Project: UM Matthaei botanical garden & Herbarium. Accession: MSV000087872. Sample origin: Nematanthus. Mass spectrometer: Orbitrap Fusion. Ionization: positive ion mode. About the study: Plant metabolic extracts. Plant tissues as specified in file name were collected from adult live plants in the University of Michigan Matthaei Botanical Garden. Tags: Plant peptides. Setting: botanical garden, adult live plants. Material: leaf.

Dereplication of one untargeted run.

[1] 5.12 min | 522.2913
"81.0705","3154" [C6H9+]  "109.1015","2663" [C8H13+]  "119.0857","6728" [C9H11+]  "127.1118","3650" [C8H15O+]  "133.1013","3567" [C10H13+]  "135.1169","9848" [C10H15+]  "147.1167","2597" [C11H15+]  "203.1794","9999" [C15H23+]  "221.1899","7944" [C15H25O+]  "481.2044","2656"
Likely formula C24H40O11 ([M+NH4]+, ion C24H44NO11+). (p = 0.95)

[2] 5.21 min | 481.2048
"233.1507","485" [C13H22NaO2+]  "245.0628","665" [C8H14NaO7+]  "271.0421","322"  "289.0528","4035" [C9H14NaO9+]  "377.1918","297"  "395.2034","632" [C19H32NaO7+]  "419.2034","1427" [C21H32NaO7+]  "437.2143","2912" [C21H34NaO8+]  "463.1935","9101" [C22H32NaO9+]  "481.2041","9999" [C22H34NaO10+ (precursor)]
Likely formula C22H34O10 ([M+Na]+, ion C22H34NaO10+). (p = 0.98).
Candidates for C22H34O10 [M+Na]+, with the chance of each: 10% CC1=CC(O)CC(C)(C)C1C=CC(C)OC1OC(COC(=O)CC(=O)O)C(O)C(O)C1O (in silico) | 4% CC1=C(C=CC(C)O)C(C)(C)CC(OC2OC(COC(=O)CC(=O)O)C(O)C(O)C2O)C1 (in silico) | 86% something else

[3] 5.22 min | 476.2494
"69.0705","485" [C5H9+]  "95.0859","367"  "105.0185","597" [C3H5O4+]  "105.0700","483" [C8H9+]  "107.0858","518" [C8H11+]  "119.0857","3564" [C9H11+]  "127.0392","419" [C6H7O3+]  "133.1012","1005" [C10H13+]  "135.1168","306"  "175.1481","9999" [C13H19+]
Likely formula C22H34O10 ([M+NH4]+, ion C22H38NO10+). Likely class: Prenol lipids. (p = 0.98)

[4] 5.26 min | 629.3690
"149.1322","2763" [C11H17+]  "159.1165","2771" [C12H15+]  "173.1324","3835" [C13H17+]  "177.1639","3208" [C13H21+]  "187.1483","6035" [C14H19+]  "189.1639","5405" [C14H21+]  "201.1637","9999" [C15H21+]  "205.1590","4792" [C14H21O+]  "349.2885","4345" [C26H37+]  "407.3295","3755" [C29H43O+]
Composition C36H53O9+; not identified further. (p = 0.97)

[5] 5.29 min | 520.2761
"105.0184","1678" [C3H5O4+]  "121.1012","1579" [C9H13+]  "125.0963","3069" [C8H13O+]  "133.1011","4004" [C10H13+]  "143.1066","9999" [C8H15O2+]  "147.1166","2080" [C11H15+]  "161.1324","1970" [C12H17+]  "201.1638","4438" [C15H21+]  "219.1743","8813" [C15H23O+]  "237.1847","2197" [C15H25O2+]
Likely formula C24H38O11 ([M+NH4]+, ion C24H42NO11+). (p = 0.94)

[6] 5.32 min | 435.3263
"121.1012","891" [C9H13+]  "135.1168","882" [C10H15+]  "149.1323","2436" [C11H17+]  "161.1323","1924" [C12H17+]  "175.1482","1521" [C13H19+]  "177.1636","1142" [C13H21+]  "189.1637","1938" [C14H21+]  "201.1635","1794" [C15H21+]  "389.3208","1610" [C29H41+]  "435.3259","9999" [C30H43O2+ (precursor)]
Composition C30H43O2+; not identified further. Likely class: Prenol lipids. (p = 1.00)

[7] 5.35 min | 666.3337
"81.0704","2499" [C6H9+]  "85.0289","2375" [C4H5O2+]  "95.0859","3720" [C7H11+]  "105.0702","2619" [C8H9+]  "107.0858","4008" [C8H11+]  "109.1015","3093" [C8H13+]  "119.0857","2262" [C9H11+]  "127.0391","3039" [C6H7O3+]  "147.1168","4980" [C11H15+]  "203.1794","9999" [C15H23+]
Likely formula C30H48O15 ([M+NH4]+, ion C30H52NO15+). (p = 0.99)

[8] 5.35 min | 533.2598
"85.0289","5605" [C4H5O2+]  "97.0289","1382" [C5H5O2+]  "127.0391","2683" [C6H7O3+]  "135.0804","1454" [C9H11O+]  "145.0496","4802" [C6H9O4+]  "165.1274","2047" [C11H17O+]  "191.1430","9999" [C13H19O+]  "193.1587","1383" [C13H21O+]  "209.1534","1510" [C13H21O2+]  "533.2591","2971" [C25H41O12+ (precursor)]
Composition C25H41O12+; not identified further. (p = 0.98)

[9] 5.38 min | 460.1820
"85.0289","4047" [C4H5O2+]  "97.0288","1494" [C5H5O2+]  "105.0185","2441" [C3H5O4+]  "109.0287","1804" [C6H5O2+]  "127.0391","4829" [C6H7O3+]  "145.0494","2556" [C6H9O4+]  "159.0287","1636" [C6H7O5+]  "163.0752","1753" [C10H11O2+]  "195.1015","9999" [C11H15O3+]  "231.0498","1186" [C9H11O7+]
Likely formula C20H26O11 ([M+NH4]+, ion C20H30NO11+). (p = 0.99).
Candidates for C20H26O11 [M+NH4]+, with the chance of each: 11% C=CCc1cc(OC)c(OC2OC(COC(=O)CC(=O)O)C(O)C(O)C2O)c(OC)c1 (in silico) | 89% something else

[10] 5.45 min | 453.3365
"95.0858","3083" [C7H11+]  "109.1013","3969" [C8H13+]  "175.1480","3410" [C13H19+]  "187.1479","4069" [C14H19+]  "189.1642","3440" [C14H21+]  "201.1635","6098" [C15H21+]  "205.1593","2903" [C14H21O+]  "407.3306","6386" [C29H43O+]  "435.3260","4226" [C30H43O2+]  "453.3362","9999" [C30H45O3+ (precursor)]
Composition C30H45O3+; not identified further. Likely class: Prenol lipids. (p = 1.00)

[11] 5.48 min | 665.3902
"149.1326","9999" [C11H17+]  "187.1481","5893" [C14H19+]  "203.1793","9315" [C15H23+]  "205.1586","4318" [C14H21O+]  "249.1846","6035" [C16H25O2+]  "397.3095","6166" [C27H41O2+]  "407.3309","4628" [C29H43O+]  "425.3411","9569" [C29H45O2+]  "435.3256","9608" [C30H43O2+]  "453.3360","5971" [C30H45O3+]
Likely formula C36H56O11 ([M+H]+, ion C36H57O11+). (p = 0.93)

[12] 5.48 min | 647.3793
"149.1324","8954" [C11H17+]  "187.1479","4433" [C14H19+]  "203.1795","9999" [C15H23+]  "205.1584","4516" [C14H21O+]  "221.1535","4018" [C14H21O2+]  "249.1845","6186" [C16H25O2+]  "397.3097","5795" [C27H41O2+]  "425.3416","7983" [C29H45O2+]  "435.3253","7133" [C30H43O2+]  "453.3358","4973" [C30H45O3+]
Composition C36H55O10+; not identified further. (p = 1.00)

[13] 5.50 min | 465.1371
"189.1629","138"  "216.0755","1902" [C11H13NaO3+•]  "217.0835","2204" [C11H14NaO3+]  "227.0522","528" [C8H12NaO6+]  "271.0420","727" [C9H12NaO8+]  "289.0692","400" [C13H14NaO6+]  "379.1364","970" [C17H24NaO8+]  "390.1267","136"  "421.1466","5595" [C19H26NaO9+]  "465.1366","9999" [C20H26NaO11+ (precursor)]
Likely formula C20H26O11 ([M+Na]+, ion C20H26NaO11+). (p = 0.96).
Candidates for C20H26O11 [M+Na]+, with the chance of each: 18% CC=Cc1cc(OC)c(OC2OC(COC(=O)CC(=O)O)C(O)C(O)C2O)c(OC)c1 (in silico) | 82% something else

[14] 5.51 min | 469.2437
"95.0859","7035" [C7H11+]  "109.1016","9428" [C8H13+]  "119.0857","7411" [C9H11+]  "123.1171","6367" [C9H15+]  "127.1118","6552" [C8H15O+]  "135.1170","6884" [C10H15+]  "159.1169","7192" [C12H15+]  "181.0495","9999" [C9H9O4+]  "203.1796","7743" [C15H23+]  "469.2423","6415" [C24H37O9+ (precursor)]
Composition C24H37O9+; not identified further. (p = 0.98)

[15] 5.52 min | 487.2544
"85.0289","2932" [C4H5O2+]  "107.0858","2995" [C8H11+]  "109.1015","3506" [C8H13+]  "123.1170","3152" [C9H15+]  "127.0391","3635" [C6H7O3+]  "135.1169","8339" [C10H15+]  "149.1324","4213" [C11H17+]  "153.1275","2680" [C10H17O+]  "203.1794","5053" [C15H23+]  "221.1899","9999" [C15H25O+]
Composition C24H39O10+; not identified further. (p = 0.94)

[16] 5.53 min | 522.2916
"105.0186","2228" [C3H5O4+]  "109.1014","2802" [C8H13+]  "119.0857","3474" [C9H11+]  "127.0390","2519" [C6H7O3+]  "135.1169","6938" [C10H15+]  "147.1172","2253" [C11H15+]  "151.0389","7646" [C8H7O3+]  "169.0132","9999" [C7H5O5+]  "203.1794","8329" [C15H23+]  "221.1900","7983" [C15H25O+]
Likely formula C24H40O11 ([M+NH4]+, ion C24H44NO11+). (p = 0.91)

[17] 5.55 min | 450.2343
"85.0288","3518" [C4H5O2+]  "97.0288","2123" [C5H5O2+]  "105.0185","2983" [C3H5O4+]  "109.0285","1411" [C6H5O2+]  "121.1016","1250" [C9H13+]  "127.0390","4921" [C6H7O3+]  "145.0496","2959" [C6H9O4+]  "149.1324","9999" [C11H17+]  "159.0290","1426" [C6H7O5+]  "167.1431","1970" [C11H19O+]
Likely formula C20H32O10 ([M+NH4]+, ion C20H36NO10+). (p = 0.97)

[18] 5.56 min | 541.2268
"243.0481","176"  "275.1623","217"  "293.1720","1422" [C15H26NaO4+]  "395.7126","133"  "455.2236","611" [C21H36NaO9+]  "479.2263","222"  "497.2356","5561" [C23H38NaO10+]  "499.7375","114"  "523.2132","381" [C24H36NaO11+]  "541.2251","9999" [C24H38NaO12+ (precursor)]
Likely formula C24H38O12 ([M+Na]+, ion C24H38NaO12+). (p = 0.93)

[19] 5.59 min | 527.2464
"245.0630","238" [C8H14NaO7+]  "261.1822","146" [C15H26NaO2+]  "279.1927","662" [C15H28NaO3+]  "287.0371","1276" [C9H12NaO9+]  "289.0529","1189" [C9H14NaO9+]  "441.2458","699" [C21H38NaO8+]  "465.2462","776" [C23H38NaO8+]  "483.2562","3257" [C23H40NaO9+]  "509.2357","1483" [C24H38NaO10+]  "527.2461","9999" [C24H40NaO11+ (precursor)]
Likely formula C24H40O11 ([M+Na]+, ion C24H40NaO11+). (p = 0.72)

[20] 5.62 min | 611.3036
"345.2392","705" [C20H34NaO3+]  "363.2491","465" [C20H36NaO4+]  "507.2915","524" [C26H44NaO8+]  "523.2509","1892" [C25H40NaO10+]  "531.2919","1105" [C28H44NaO8+]  "549.3026","3325" [C28H46NaO9+]  "567.3137","1534" [C28H48NaO10+]  "575.2823","2839"  "593.2927","9999" [C29H46NaO11+]  "611.3030","4709" [C29H48NaO12+ (precursor)]
Likely formula C29H48O12 ([M+Na]+, ion C29H48NaO12+). Likely class: Prenol lipids. (p = 0.96)

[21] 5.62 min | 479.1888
"163.0389","172"  "213.1252","98"  "231.1348","155"  "245.0627","510" [C8H14NaO7+]  "287.0376","188"  "289.0528","7851" [C9H14NaO9+]  "393.1871","150"  "435.1985","1241" [C21H32NaO8+]  "479.1886","9999" [C22H32NaO10+ (precursor)]
Likely formula C22H32O10 ([M+Na]+, ion C22H32NaO10+). (p = 0.99).
Candidates for C22H32O10 [M+Na]+, with the chance of each: 16% CC1=CC(=O)CC(C)(C)C1C=CC(C)OC1OC(COC(=O)CC(=O)O)C(O)C(O)C1O (in silico) | 3% CC(=O)C=CC1C(C)=CC(OC2OC(COC(=O)CC(=O)O)C(O)C(O)C2O)CC1(C)C (in silico) | 81% something else

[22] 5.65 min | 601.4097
"71.0498","4606" [C4H7O+]  "85.0289","8617" [C4H5O2+]  "129.0546","4480" [C6H9O3+]  "187.1481","2551" [C14H19+]  "189.1637","4052" [C14H21+]  "191.1793","9804" [C14H23+]  "201.1636","9999" [C15H21+]  "203.1793","4389" [C15H23+]  "219.1741","3244" [C15H23O+]  "247.1693","5893" [C16H23O2+]
Composition C36H57O7+; not identified further. Likely class: Prenol lipids. (p = 1.00)

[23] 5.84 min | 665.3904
"149.1325","9999" [C11H17+]  "187.1481","5219" [C14H19+]  "203.1794","8925" [C15H23+]  "205.1585","4582" [C14H21O+]  "249.1846","5961" [C16H25O2+]  "397.3098","4970" [C27H41O2+]  "407.3303","3947" [C29H43O+]  "425.3407","9286" [C29H45O2+]  "435.3251","9652" [C30H43O2+]  "453.3360","6259" [C30H45O3+]
Likely formula C36H56O11 ([M+H]+, ion C36H57O11+). (p = 0.93)

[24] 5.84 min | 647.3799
"149.1326","9486" [C11H17+]  "175.1482","3657" [C13H19+]  "187.1483","5537" [C14H19+]  "203.1794","9999" [C15H23+]  "249.1851","6030" [C16H25O2+]  "397.3098","4802" [C27H41O2+]  "407.3297","4226" [C29H43O+]  "425.3401","7299" [C29H45O2+]  "435.3253","8813" [C30H43O2+]  "453.3357","3513" [C30H45O3+]
Composition C36H55O10+; not identified further. (p = 1.00)

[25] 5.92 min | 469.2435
"85.0290","3679" [C4H5O2+]  "93.0704","8783" [C7H9+]  "95.0860","5786" [C7H11+]  "107.0859","4665" [C8H11+]  "109.1015","9999" [C8H13+]  "111.0807","4733" [C7H11O+]  "121.1013","4250" [C9H13+]  "135.1169","5541" [C10H15+]  "147.1168","7260" [C11H15+]  "203.1795","7353" [C15H23+]
Composition C24H37O9+; not identified further. (p = 0.98)

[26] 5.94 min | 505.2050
"109.1015","366"  "203.1796","345"  "204.1829","616"  "289.0522","354"  "401.1928","346"  "419.2049","618" [C21H32NaO7+]  "443.2034","2607" [C23H32NaO7+]  "461.2147","3315" [C23H34NaO8+]  "487.1942","9247" [C24H32NaO9+]  "505.2045","9999" [C24H34NaO10+ (precursor)]
Likely formula C24H34O10 ([M+Na]+, ion C24H34NaO10+). (p = 0.90)

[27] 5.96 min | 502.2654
"105.0702","3181" [C8H9+]  "107.0858","3383" [C8H11+]  "109.1016","2915" [C8H13+]  "119.0857","2883" [C9H11+]  "125.0962","3195" [C8H13O+]  "145.1012","7821" [C11H13+]  "159.1168","3286" [C12H15+]  "161.1324","3791" [C12H17+]  "201.1637","9999" [C15H21+]  "219.1743","3081" [C15H23O+]
Likely formula C24H36O10 ([M+NH4]+, ion C24H40NO10+). Likely class: Prenol lipids. (p = 0.98)

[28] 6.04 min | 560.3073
"85.0289","6288" [C4H5O2+]  "97.0286","1691" [C5H5O2+]  "119.0857","869" [C9H11+]  "127.0389","3545" [C6H7O3+]  "131.0851","743" [C10H11+]  "145.0495","5712" [C6H9O4+]  "145.1011","9999" [C11H13+]  "159.1167","1133" [C12H15+]  "163.0602","1617" [C6H11O5+]  "201.1636","9955" [C15H21+]
Likely formula C27H42O11 ([M+NH4]+, ion C27H46NO11+). (p = 1.00)

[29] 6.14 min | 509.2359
"261.1826","327" [C15H26NaO2+]  "271.0420","224" [C9H12NaO8+]  "287.0374","471" [C9H12NaO9+]  "289.0525","488" [C9H14NaO9+]  "405.2242","246" [C21H34NaO6+]  "423.2351","620" [C21H36NaO7+]  "447.2352","1712" [C23H36NaO7+]  "465.2458","3706" [C23H38NaO8+]  "491.2249","5000" [C24H36NaO9+]  "509.2357","9999" [C24H38NaO10+ (precursor)]
Likely formula C24H38O10 ([M+Na]+, ion C24H38NaO10+). (p = 0.98)

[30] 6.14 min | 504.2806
"85.0290","1982" [C4H5O2+]  "95.0860","1160" [C7H11+]  "97.0288","884" [C5H5O2+]  "105.0186","1277" [C3H5O4+]  "107.0859","886" [C8H11+]  "109.1015","1179" [C8H13+]  "127.0391","2302" [C6H7O3+]  "145.0496","1282" [C6H9O4+]  "147.1168","1063" [C11H15+]  "203.1794","9999" [C15H23+]
Likely formula C24H38O10 ([M+NH4]+, ion C24H42NO10+). (p = 0.99)
